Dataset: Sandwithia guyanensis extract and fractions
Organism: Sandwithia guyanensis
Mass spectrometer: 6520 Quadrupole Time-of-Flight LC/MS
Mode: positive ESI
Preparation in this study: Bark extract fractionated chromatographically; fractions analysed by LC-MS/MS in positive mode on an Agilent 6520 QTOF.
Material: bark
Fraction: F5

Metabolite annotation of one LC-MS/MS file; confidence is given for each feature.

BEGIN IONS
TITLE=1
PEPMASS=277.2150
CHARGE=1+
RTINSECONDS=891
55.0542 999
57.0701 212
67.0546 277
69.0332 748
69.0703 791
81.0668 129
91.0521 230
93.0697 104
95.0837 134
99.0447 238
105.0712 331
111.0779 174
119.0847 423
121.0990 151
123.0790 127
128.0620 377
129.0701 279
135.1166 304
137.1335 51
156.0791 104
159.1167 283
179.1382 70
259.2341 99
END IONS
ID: The ion is C18H29O2+.
Peak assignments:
  159.1167: C12H15+
  135.1166: C10H15+
  129.0701: C10H9+
  128.0620: C10H8+•
  119.0847: C9H11+
  99.0447: C5H7O2+
  93.0697: C7H9+
  69.0703: C5H9+
  69.0332: C4H5O+
  67.0546: C5H7+
  57.0701: C4H9+
  55.0542: C4H7+

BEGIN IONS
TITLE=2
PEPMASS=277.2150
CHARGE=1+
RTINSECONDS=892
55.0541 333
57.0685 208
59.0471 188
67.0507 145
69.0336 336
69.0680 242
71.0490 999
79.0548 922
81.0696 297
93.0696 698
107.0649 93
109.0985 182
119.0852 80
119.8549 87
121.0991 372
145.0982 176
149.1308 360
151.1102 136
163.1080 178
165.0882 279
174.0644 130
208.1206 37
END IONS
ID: The ion is C18H29O2+.
Peak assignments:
  119.0852: C9H11+
  93.0696: C7H9+
  81.0696: C6H9+
  79.0548: C6H7+
  71.0490: C4H7O+
  69.0336: C4H5O+
  55.0541: C4H7+

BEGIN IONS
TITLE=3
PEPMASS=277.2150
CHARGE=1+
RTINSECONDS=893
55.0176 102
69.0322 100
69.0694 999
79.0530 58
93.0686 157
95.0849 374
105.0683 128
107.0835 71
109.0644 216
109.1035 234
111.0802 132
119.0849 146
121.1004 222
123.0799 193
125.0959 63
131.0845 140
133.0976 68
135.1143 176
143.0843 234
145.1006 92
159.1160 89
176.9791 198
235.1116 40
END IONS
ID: The ion is C18H29O2+. Class: Prenol lipids.
Peak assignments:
  159.1160: C12H15+
  145.1006: C11H13+
  125.0959: C8H13O+
  123.0799: C8H11O+
  119.0849: C9H11+
  111.0802: C7H11O+
  109.0644: C7H9O+
  95.0849: C7H11+
  69.0694: C5H9+
  55.0176: C3H3O+

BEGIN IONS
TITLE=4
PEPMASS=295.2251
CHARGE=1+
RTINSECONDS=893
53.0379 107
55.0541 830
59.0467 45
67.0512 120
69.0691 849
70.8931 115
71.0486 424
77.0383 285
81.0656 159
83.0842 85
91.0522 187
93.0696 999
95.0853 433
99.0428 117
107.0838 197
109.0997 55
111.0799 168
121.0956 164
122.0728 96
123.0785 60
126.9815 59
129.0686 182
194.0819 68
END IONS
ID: The ion is C18H31O3+.
Peak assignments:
  111.0799: C7H11O+
  95.0853: C7H11+
  93.0696: C7H9+
  77.0383: C6H5+
  71.0486: C4H7O+
  69.0691: C5H9+
  55.0541: C4H7+
  53.0379: C4H5+

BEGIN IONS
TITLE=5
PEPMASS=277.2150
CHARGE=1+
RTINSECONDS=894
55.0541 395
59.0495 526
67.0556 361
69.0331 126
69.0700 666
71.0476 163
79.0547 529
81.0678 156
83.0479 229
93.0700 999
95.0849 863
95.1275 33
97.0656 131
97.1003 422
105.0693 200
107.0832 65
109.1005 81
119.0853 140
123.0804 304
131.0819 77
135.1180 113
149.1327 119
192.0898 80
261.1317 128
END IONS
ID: The ion is C18H29O2+.
Peak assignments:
  149.1327: C11H17+
  123.0804: C8H11O+
  119.0853: C9H11+
  109.1005: C8H13+
  105.0693: C8H9+
  97.1003: C7H13+
  97.0656: C6H9O+
  95.0849: C7H11+
  93.0700: C7H9+
  79.0547: C6H7+
  69.0700: C5H9+
  69.0331: C4H5O+
  59.0495: C3H7O+
  55.0541: C4H7+

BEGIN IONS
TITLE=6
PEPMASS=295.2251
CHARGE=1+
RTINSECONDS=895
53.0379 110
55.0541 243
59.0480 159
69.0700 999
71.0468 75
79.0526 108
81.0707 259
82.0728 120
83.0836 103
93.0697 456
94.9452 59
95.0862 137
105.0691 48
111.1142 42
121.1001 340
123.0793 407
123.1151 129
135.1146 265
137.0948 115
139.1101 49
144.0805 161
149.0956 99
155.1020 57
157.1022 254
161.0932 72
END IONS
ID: The ion is C18H31O3+.
Peak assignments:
  157.1022: C12H13+
  149.0956: C10H13O+
  105.0691: C8H9+
  95.0862: C7H11+
  93.0697: C7H9+
  81.0707: C6H9+
  69.0700: C5H9+
  55.0541: C4H7+
  53.0379: C4H5+

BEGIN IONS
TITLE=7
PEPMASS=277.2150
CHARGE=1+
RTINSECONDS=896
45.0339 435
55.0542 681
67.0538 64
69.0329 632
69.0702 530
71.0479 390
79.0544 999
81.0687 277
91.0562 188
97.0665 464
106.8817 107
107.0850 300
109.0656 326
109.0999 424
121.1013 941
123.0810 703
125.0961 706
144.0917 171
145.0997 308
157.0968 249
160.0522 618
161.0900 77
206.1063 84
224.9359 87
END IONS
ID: The ion is C18H29O2+.
Peak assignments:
  125.0961: C8H13O+
  123.0810: C8H11O+
  109.0656: C7H9O+
  107.0850: C8H11+
  79.0544: C6H7+
  69.0702: C5H9+
  69.0329: C4H5O+
  67.0538: C5H7+
  55.0542: C4H7+
  45.0339: C2H5O+

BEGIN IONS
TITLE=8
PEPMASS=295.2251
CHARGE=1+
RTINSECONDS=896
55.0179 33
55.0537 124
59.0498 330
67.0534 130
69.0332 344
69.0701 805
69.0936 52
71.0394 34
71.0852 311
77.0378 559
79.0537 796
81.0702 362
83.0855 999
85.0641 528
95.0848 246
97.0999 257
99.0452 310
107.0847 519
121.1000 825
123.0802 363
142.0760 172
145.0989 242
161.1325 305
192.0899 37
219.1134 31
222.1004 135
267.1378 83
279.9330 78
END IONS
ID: The ion is C18H31O3+.
Peak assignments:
  161.1325: C12H17+
  123.0802: C8H11O+
  107.0847: C8H11+
  95.0848: C7H11+
  85.0641: C5H9O+
  83.0855: C6H11+
  81.0702: C6H9+
  79.0537: C6H7+
  77.0378: C6H5+
  71.0852: C5H11+
  69.0701: C5H9+
  69.0332: C4H5O+
  67.0534: C5H7+
  59.0498: C3H7O+
  55.0537: C4H7+

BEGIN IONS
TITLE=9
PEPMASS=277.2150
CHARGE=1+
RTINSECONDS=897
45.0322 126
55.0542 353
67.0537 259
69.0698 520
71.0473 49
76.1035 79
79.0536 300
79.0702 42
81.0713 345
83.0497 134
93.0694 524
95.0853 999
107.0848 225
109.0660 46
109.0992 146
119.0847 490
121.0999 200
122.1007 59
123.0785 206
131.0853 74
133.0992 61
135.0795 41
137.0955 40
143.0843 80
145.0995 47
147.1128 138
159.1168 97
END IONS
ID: The ion is C18H29O2+.
Peak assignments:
  159.1168: C12H15+
  137.0955: C9H13O+
  135.0795: C9H11O+
  131.0853: C10H11+
  119.0847: C9H11+
  107.0848: C8H11+
  95.0853: C7H11+
  93.0694: C7H9+
  83.0497: C5H7O+
  79.0536: C6H7+
  69.0698: C5H9+
  67.0537: C5H7+
  55.0542: C4H7+

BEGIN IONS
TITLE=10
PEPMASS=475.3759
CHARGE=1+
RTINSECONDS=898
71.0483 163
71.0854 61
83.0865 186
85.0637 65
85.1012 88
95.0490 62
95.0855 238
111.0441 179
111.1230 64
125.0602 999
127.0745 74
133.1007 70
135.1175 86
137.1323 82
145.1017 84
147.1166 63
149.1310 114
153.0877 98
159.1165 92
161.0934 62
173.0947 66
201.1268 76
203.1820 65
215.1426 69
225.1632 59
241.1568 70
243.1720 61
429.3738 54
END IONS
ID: The ion is C30H51O4+.
Peak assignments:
  429.3738: C29H49O2+ (CH2O2 lost)
  225.1632: C17H21+
  215.1426: C15H19O+
  201.1268: C14H17O+
  159.1165: C12H15+
  147.1166: C11H15+
  145.1017: C11H13+
  137.1323: C10H17+
  135.1175: C10H15+
  133.1007: C10H13+
  127.0745: C7H11O2+
  125.0602: C7H9O2+
  111.0441: C6H7O2+
  95.0855: C7H11+
  95.0490: C6H7O+
  85.1012: C6H13+
  83.0865: C6H11+
  71.0854: C5H11+
  71.0483: C4H7O+

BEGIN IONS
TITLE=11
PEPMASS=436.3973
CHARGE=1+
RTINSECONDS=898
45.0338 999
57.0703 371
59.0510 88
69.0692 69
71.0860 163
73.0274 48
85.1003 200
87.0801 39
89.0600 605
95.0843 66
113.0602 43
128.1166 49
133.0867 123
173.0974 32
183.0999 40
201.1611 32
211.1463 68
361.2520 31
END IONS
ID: Likely formula C24H50O5 ([M+NH4]+, ion C24H54NO5+). Class: Organooxygen compounds.
Possible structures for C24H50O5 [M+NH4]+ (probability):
  2-[2-[2-(2-hexadecoxyethoxy)ethoxy]ethoxy]ethanol, CCCCCCCCCCCCCCCCOCCOCCOCCOCCO: 0.50
  none of these: 0.50
Peak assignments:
  113.0602: C6H9O2+
  85.1003: C6H13+
  71.0860: C5H11+
  69.0692: C5H9+
  57.0703: C4H9+
  45.0338: C2H5O+

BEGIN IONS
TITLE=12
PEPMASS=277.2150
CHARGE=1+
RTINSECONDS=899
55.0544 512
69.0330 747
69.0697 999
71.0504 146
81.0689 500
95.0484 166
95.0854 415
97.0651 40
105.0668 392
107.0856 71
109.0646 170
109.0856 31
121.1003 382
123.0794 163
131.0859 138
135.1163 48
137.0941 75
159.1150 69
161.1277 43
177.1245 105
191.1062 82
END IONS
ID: The ion is C18H29O2+.
Peak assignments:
  191.1062: C12H15O2+ (C6H14 lost)
  135.1163: C10H15+
  131.0859: C10H11+
  109.0646: C7H9O+
  107.0856: C8H11+
  97.0651: C6H9O+
  95.0854: C7H11+
  95.0484: C6H7O+
  81.0689: C6H9+
  69.0697: C5H9+
  69.0330: C4H5O+
  55.0544: C4H7+

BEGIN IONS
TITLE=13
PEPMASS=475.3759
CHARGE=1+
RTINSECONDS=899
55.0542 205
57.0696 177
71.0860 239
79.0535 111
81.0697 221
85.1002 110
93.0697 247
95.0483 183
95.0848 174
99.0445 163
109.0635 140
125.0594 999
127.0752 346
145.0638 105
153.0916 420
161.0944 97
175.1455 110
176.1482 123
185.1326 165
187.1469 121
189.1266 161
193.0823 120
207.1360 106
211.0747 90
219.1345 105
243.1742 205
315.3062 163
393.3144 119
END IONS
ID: Tentative composition C30H51O4+.
Peak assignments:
  393.3144: C28H41O+ (C2H10O3 lost)
  315.3062: C23H39+
  243.1742: C17H23O+
  189.1266: C13H17O+
  185.1326: C14H17+
  153.0916: C9H13O2+
  127.0752: C7H11O2+
  125.0594: C7H9O2+
  99.0445: C5H7O2+
  95.0848: C7H11+
  95.0483: C6H7O+
  93.0697: C7H9+
  81.0697: C6H9+
  79.0535: C6H7+
  71.0860: C5H11+
  57.0696: C4H9+
  55.0542: C4H7+

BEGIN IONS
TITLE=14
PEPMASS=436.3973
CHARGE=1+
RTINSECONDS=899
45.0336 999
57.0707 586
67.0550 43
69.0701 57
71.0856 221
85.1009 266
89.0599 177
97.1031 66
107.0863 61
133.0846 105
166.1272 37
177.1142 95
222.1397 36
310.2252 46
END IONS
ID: Likely formula C24H50O5 ([M+NH4]+, ion C24H54NO5+).
Possible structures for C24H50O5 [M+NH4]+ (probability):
  2-[2-[2-(2-hexadecoxyethoxy)ethoxy]ethoxy]ethanol, CCCCCCCCCCCCCCCCOCCOCCOCCOCCO: 0.50
  none of these: 0.50
Peak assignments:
  107.0863: C8H11+
  85.1009: C6H13+
  71.0856: C5H11+
  69.0701: C5H9+
  67.0550: C5H7+
  57.0707: C4H9+
  45.0336: C2H5O+

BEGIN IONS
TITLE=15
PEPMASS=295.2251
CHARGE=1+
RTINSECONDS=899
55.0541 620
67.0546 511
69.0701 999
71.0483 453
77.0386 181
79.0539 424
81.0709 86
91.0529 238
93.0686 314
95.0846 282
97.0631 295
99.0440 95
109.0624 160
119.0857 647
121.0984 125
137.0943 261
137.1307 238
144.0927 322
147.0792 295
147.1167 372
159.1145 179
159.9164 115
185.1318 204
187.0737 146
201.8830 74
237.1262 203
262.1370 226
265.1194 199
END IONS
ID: The ion is C18H31O3+.
Peak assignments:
  147.1167: C11H15+
  144.0927: C11H12+•
  119.0857: C9H11+
  99.0440: C5H7O2+
  95.0846: C7H11+
  79.0539: C6H7+
  77.0386: C6H5+
  71.0483: C4H7O+
  69.0701: C5H9+
  67.0546: C5H7+
  55.0541: C4H7+

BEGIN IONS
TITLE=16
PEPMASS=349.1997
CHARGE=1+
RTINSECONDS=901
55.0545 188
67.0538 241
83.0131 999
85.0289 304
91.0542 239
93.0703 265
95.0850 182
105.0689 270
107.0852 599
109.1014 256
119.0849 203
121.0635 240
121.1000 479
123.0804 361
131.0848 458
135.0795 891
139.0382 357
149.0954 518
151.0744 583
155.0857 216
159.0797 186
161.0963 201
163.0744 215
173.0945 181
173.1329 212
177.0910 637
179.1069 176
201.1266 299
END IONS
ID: Likely formula C20H28O5 ([M+H]+, ion C20H29O5+).
Peak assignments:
  201.1266: C14H17O+
  179.1069: C11H15O2+
  177.0910: C11H13O2+
  173.1329: C13H17+
  161.0963: C11H13O+
  159.0797: C11H11O+
  155.0857: C12H11+
  151.0744: C9H11O2+
  149.0954: C10H13O+
  139.0382: C7H7O3+
  135.0795: C9H11O+
  131.0848: C10H11+
  123.0804: C8H11O+
  119.0849: C9H11+
  109.1014: C8H13+
  107.0852: C8H11+
  95.0850: C7H11+
  93.0703: C7H9+
  91.0542: C7H7+
  85.0289: C4H5O2+
  83.0131: C4H3O2+
  67.0538: C5H7+
  55.0545: C4H7+

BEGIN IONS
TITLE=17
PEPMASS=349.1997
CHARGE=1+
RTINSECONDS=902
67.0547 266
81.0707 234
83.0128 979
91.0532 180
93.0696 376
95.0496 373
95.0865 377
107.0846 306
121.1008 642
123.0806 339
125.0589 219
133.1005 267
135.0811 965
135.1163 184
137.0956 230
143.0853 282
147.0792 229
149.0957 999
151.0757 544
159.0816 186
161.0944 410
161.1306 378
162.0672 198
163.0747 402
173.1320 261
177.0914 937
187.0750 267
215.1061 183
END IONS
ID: Likely formula C20H28O5 ([M+H]+, ion C20H29O5+).
Peak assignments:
  215.1061: C14H15O2+
  187.0750: C12H11O2+
  177.0914: C11H13O2+
  173.1320: C13H17+
  163.0747: C10H11O2+
  162.0672: C10H10O2+•
  151.0757: C9H11O2+
  149.0957: C10H13O+
  143.0853: C11H11+
  137.0956: C9H13O+
  135.1163: C10H15+
  135.0811: C9H11O+
  133.1005: C10H13+
  125.0589: C7H9O2+
  123.0806: C8H11O+
  107.0846: C8H11+
  95.0865: C7H11+
  95.0496: C6H7O+
  93.0696: C7H9+
  83.0128: C4H3O2+
  81.0707: C6H9+
  67.0547: C5H7+

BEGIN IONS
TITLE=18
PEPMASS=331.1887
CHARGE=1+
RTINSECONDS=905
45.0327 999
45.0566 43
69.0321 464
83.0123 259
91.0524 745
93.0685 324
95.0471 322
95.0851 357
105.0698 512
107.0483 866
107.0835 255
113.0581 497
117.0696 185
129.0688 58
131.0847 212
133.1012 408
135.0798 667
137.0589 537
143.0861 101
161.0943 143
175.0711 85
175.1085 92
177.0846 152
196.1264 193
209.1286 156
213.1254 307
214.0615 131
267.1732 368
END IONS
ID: The ion is C20H27O4+.
Peak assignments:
  143.0861: C11H11+
  137.0589: C8H9O2+
  135.0798: C9H11O+
  133.1012: C10H13+
  131.0847: C10H11+
  117.0696: C9H9+
  107.0483: C7H7O+
  105.0698: C8H9+
  95.0851: C7H11+
  83.0123: C4H3O2+
  45.0327: C2H5O+

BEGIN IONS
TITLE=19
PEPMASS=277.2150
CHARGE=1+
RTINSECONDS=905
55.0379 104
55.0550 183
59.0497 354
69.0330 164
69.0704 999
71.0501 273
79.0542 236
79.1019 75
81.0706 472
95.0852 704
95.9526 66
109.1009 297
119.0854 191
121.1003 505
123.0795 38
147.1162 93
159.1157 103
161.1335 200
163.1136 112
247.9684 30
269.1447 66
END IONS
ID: The ion is C18H29O2+.
Peak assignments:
  161.1335: C12H17+
  147.1162: C11H15+
  119.0854: C9H11+
  109.1009: C8H13+
  95.0852: C7H11+
  81.0706: C6H9+
  79.0542: C6H7+
  71.0501: C4H7O+
  69.0704: C5H9+
  69.0330: C4H5O+
  59.0497: C3H7O+
  55.0550: C4H7+

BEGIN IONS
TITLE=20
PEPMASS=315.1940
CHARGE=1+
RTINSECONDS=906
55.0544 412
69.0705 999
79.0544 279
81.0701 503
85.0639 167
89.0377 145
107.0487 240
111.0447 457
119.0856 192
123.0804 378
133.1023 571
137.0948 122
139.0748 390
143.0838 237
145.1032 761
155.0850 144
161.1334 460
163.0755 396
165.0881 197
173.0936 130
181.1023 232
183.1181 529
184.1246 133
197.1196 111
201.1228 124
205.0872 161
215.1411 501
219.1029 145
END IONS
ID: The ion is C20H27O3+.
Peak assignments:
  184.1246: C14H16+•
  163.0755: C10H11O2+
  161.1334: C12H17+
  155.0850: C12H11+
  139.0748: C8H11O2+
  123.0804: C8H11O+
  119.0856: C9H11+
  111.0447: C6H7O2+
  107.0487: C7H7O+
  89.0377: C7H5+
  85.0639: C5H9O+
  81.0701: C6H9+
  79.0544: C6H7+
  69.0705: C5H9+
  55.0544: C4H7+

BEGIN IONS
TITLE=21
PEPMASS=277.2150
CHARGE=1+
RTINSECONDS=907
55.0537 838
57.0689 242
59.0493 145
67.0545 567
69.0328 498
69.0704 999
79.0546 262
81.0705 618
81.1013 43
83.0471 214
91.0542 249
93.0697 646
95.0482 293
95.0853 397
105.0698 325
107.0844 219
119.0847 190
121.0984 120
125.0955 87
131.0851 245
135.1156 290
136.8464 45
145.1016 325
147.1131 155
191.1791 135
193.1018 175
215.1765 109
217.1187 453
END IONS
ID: The ion is C18H29O2+.
Peak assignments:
  191.1791: C14H23+ (C4H6O2 lost)
  145.1016: C11H13+
  131.0851: C10H11+
  125.0955: C8H13O+
  119.0847: C9H11+
  105.0698: C8H9+
  95.0853: C7H11+
  93.0697: C7H9+
  91.0542: C7H7+
  81.0705: C6H9+
  79.0546: C6H7+
  69.0704: C5H9+
  69.0328: C4H5O+
  67.0545: C5H7+
  59.0493: C3H7O+
  55.0537: C4H7+

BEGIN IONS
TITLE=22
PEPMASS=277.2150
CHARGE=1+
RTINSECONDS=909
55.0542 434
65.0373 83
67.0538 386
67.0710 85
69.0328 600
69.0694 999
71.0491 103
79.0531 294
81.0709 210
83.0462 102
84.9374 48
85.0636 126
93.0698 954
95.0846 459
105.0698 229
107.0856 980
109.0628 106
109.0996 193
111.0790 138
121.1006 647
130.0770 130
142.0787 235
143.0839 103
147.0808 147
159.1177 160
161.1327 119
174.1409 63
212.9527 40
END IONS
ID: The ion is C18H29O2+.
Peak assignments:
  161.1327: C12H17+
  159.1177: C12H15+
  147.0808: C10H11O+
  142.0787: C11H10+•
  130.0770: C10H10+•
  107.0856: C8H11+
  105.0698: C8H9+
  93.0698: C7H9+
  81.0709: C6H9+
  71.0491: C4H7O+
  69.0694: C5H9+
  69.0328: C4H5O+
  67.0538: C5H7+
  55.0542: C4H7+
